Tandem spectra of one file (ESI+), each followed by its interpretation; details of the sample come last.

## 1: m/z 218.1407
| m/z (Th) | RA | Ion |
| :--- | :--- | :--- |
| 201.117 | 24.9 |  |
| 184.111 | 13.3 |  |
| 183.104 | 100.0 | C10H15O3+ (loss of H2O + NH3) |
| 172.137 | 16.5 |  |
| 167.073 | 12.4 |  |
| 165.094 | 19.9 | C10H13O2+ (loss of 2 H2O + NH3) |
| 155.109 | 11.6 | C9H15O2+ (loss of CH5NO2) |
| 123.085 | 12.9 |  |
| 105.036 | 22.1 | C7H5O+ (loss of C3H15NO3) |
| 99.046 | 12.2 | C5H7O2+ (loss of C5H13NO2) |
Assignment: The ion is C10H20NO4+. RT = 91 s

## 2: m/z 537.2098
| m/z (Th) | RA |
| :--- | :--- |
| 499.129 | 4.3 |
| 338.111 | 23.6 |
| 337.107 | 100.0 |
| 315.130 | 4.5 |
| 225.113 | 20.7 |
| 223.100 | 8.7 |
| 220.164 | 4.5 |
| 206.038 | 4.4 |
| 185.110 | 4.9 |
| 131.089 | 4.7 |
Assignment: Unassigned. RT = 98 s

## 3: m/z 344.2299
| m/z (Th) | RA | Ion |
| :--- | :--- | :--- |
| 344.226 | 15.5 |  |
| 328.208 | 22.0 |  |
| 327.204 | 100.0 | C14H31O8+ (loss of NH3) |
| 185.084 | 11.6 | C9H13O4+ (loss of C5H21NO4) |
| 177.116 | 12.3 |  |
| 164.080 | 8.1 |  |
| 163.078 | 49.8 | C10H11O2+ (loss of C4H23NO6) |
| 133.087 | 26.7 | C6H13O3+ (piece *CCOCCOCCO) |
| 105.035 | 18.3 | C7H5O+ |
| 89.062 | 15.6 | C4H9O2+ (piece *CCOCCO) |
Assignment: [M+NH4]+ of C14H30O8: heptaethylene glycol, OCCOCCOCCOCCOCCOCCOCCO. Class: Organooxygen compounds. RT = 136 s.
Candidates for C14H30O8 [M+NH4]+, with the chance of each: heptaethylene glycol, OCCOCCOCCOCCOCCOCCOCCO (0.90); not listed (0.10)

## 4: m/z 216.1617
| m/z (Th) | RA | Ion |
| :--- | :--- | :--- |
| 216.162 | 100.0 | C11H22NO3+ (precursor) |
| 199.156 | 10.5 |  |
| 198.153 | 64.4 | C11H20NO2+ (loss of H2O) |
| 197.125 | 9.2 |  |
| 181.088 | 10.4 |  |
| 180.141 | 41.3 | C11H18NO+ (loss of 2 H2O) |
| 163.113 | 12.5 | C11H15O+ (loss of 2 H2O + NH3) |
| 139.081 | 14.6 |  |
| 107.088 | 8.9 |  |
| 93.075 | 13.6 |  |
Assignment: The ion is C11H22NO3+. RT = 136 s

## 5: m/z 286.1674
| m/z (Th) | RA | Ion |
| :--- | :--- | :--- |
| 286.167 | 52.7 | C14H24NO5+ (precursor) |
| 240.160 | 21.7 | C13H22NO3+ (loss of CH2O2) |
| 173.065 | 15.1 |  |
| 172.063 | 100.0 | C7H10NO4+ (loss of C7H14O) |
| 145.069 | 3.6 |  |
| 145.050 | 4.2 | C6H9O4+ (loss of C8H15NO) |
| 144.067 | 15.4 | C6H10NO3+ (loss of C8H14O2) |
| 142.089 | 3.5 |  |
| 111.083 | 3.5 |  |
| 95.087 | 4.0 | C7H11+ (loss of C7H13NO5) |
Assignment: Likely formula C14H23NO5 ([M+H]+, ion C14H24NO5+). Class: Carboxylic acids and derivatives. RT = 145 s

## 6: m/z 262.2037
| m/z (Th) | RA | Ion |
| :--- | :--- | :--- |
| 245.141 | 14.1 |  |
| 228.168 | 13.3 |  |
| 227.168 | 100.0 | C13H23O3+ (loss of H2O + NH3) |
| 227.129 | 19.2 |  |
| 209.155 | 35.7 | C13H21O2+ (loss of 2 H2O + NH3) |
| 151.113 | 13.6 | C10H15O+ (loss of C3H13NO3) |
| 127.115 | 16.1 |  |
| 125.098 | 9.2 | C8H13O+ (loss of C5H15NO3) |
| 123.085 | 10.5 |  |
| 109.103 | 14.6 | C8H13+ (loss of C5H15NO4) |
Assignment: Likely formula C13H24O4 ([M+NH4]+, ion C13H28NO4+). RT = 172 s

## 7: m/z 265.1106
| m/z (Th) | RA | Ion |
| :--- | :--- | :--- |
| 249.151 | 41.4 |  |
| 235.098 | 21.1 | C13H15O4+ (loss of CH2O) |
| 217.090 | 55.2 | C13H13O3+ (loss of CH4O2) |
| 209.121 | 68.4 | C12H17O3+ (loss of C2O2) |
| 206.093 | 17.2 |  |
| 205.088 | 100.0 | C12H13O3+ (loss of C2H4O2) |
| 202.064 | 21.9 |  |
| 190.064 | 36.7 |  |
| 173.063 | 96.7 | C11H9O2+ (loss of C3H8O3) |
| 145.069 | 20.0 |  |
Assignment: The ion is C14H17O5+. RT = 185 s

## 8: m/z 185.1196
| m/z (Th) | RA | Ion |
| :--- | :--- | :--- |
| 185.118 | 24.1 | C10H17O3+ (precursor) |
| 169.088 | 16.4 | C9H13O3+ (loss of CH4) |
| 163.117 | 27.8 |  |
| 140.118 | 15.3 |  |
| 139.115 | 100.0 | C9H15O+ (loss of CH2O2) |
| 121.104 | 46.9 | C9H13+ (loss of CH2O2 + H2O) |
| 111.118 | 18.6 | C8H15+ (loss of C2H2O3) |
| 97.104 | 26.5 | C7H13+ (loss of C3H4O3) |
| 97.068 | 20.6 |  |
| 93.072 | 34.9 | C7H9+ (loss of C3H8O3) |
Assignment: The ion is C10H17O3+. RT = 209 s

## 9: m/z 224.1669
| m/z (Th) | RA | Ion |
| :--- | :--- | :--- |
| 224.167 | 86.7 | C13H22NO2+ (precursor) |
| 207.158 | 8.2 |  |
| 206.156 | 69.6 | C13H20NO+ (loss of H2O) |
| 188.147 | 17.1 | C13H18N+ (loss of 2 H2O) |
| 146.097 | 13.4 | C10H12N+ (loss of C3H10O2) |
| 143.109 | 100.0 | C8H15O2+ (loss of C5H7N) |
| 134.099 | 62.7 | C9H12N+ (loss of C4H10O2) |
| 125.099 | 28.0 |  |
| 107.087 | 12.5 | C8H11+ (loss of C5H11NO2) |
| 93.071 | 8.1 | C7H9+ (loss of C6H13NO2) |
Assignment: Likely formula C13H21NO2 ([M+H]+, ion C13H22NO2+). RT = 238 s

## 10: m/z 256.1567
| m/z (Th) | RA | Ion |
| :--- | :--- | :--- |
| 240.135 | 3.3 |  |
| 239.130 | 26.8 | C13H19O4+ (loss of NH3) |
| 165.084 | 2.7 |  |
| 164.079 | 11.1 |  |
| 163.078 | 100.0 | C10H11O2+ (loss of C3H11NO2) |
| 149.059 | 2.5 |  |
| 117.095 | 6.1 |  |
| 106.039 | 2.1 |  |
| 105.035 | 32.5 | C7H5O+ (loss of C6H17NO3) |
Assignment: Likely formula C13H18O4 ([M+NH4]+, ion C13H22NO4+). Class: Benzene and substituted derivatives. RT = 243 s

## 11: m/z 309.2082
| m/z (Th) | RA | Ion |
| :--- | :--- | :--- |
| 292.199 | 29.3 |  |
| 291.197 | 100.0 | C18H27O3+ (loss of H2O) |
| 273.187 | 27.4 | C18H25O2+ (loss of 2 H2O) |
| 257.185 | 16.8 |  |
| 255.178 | 17.4 | C18H23O+ (loss of 3 H2O) |
| 207.140 | 39.0 | C13H19O2+ (loss of C5H10O2) |
| 155.108 | 17.4 | C9H15O2+ (loss of C9H14O2) |
| 149.102 | 18.0 |  |
| 127.077 | 17.1 | C7H11O2+ (loss of C11H18O2) |
| 109.104 | 17.7 |  |
Assignment: The ion is C18H29O4+. RT = 315 s

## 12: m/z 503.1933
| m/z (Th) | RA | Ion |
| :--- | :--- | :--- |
| 485.316 | 7.2 |  |
| 337.128 | 14.6 |  |
| 294.105 | 6.4 |  |
| 293.105 | 21.8 | C15H17O6+ |
| 194.092 | 6.4 |  |
| 193.088 | 20.0 | C11H13O3+ |
| 150.066 | 7.5 |  |
| 149.063 | 100.0 | C9H9O2+ |
| 105.036 | 13.1 | C7H5O+ |
| 99.048 | 5.3 |  |
Assignment: Likely formula C26H30O10 ([M+H]+, ion C26H31O10+). RT = 335 s.
Candidates for C26H30O10 [M+H]+, with the chance of each: O=C(CCC(=O)OCCOCCOC(=O)c1ccccc1)OCCOCCOC(=O)c1ccccc1 (in silico) (0.22); not listed (0.78)

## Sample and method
Source: Homo sapiens
Instrument: maXis
Preparation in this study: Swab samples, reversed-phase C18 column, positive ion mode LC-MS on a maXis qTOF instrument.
Method: C18 column, positive mode, maXis
Material: swab, mouth
Data set: Surferbiome Morocco
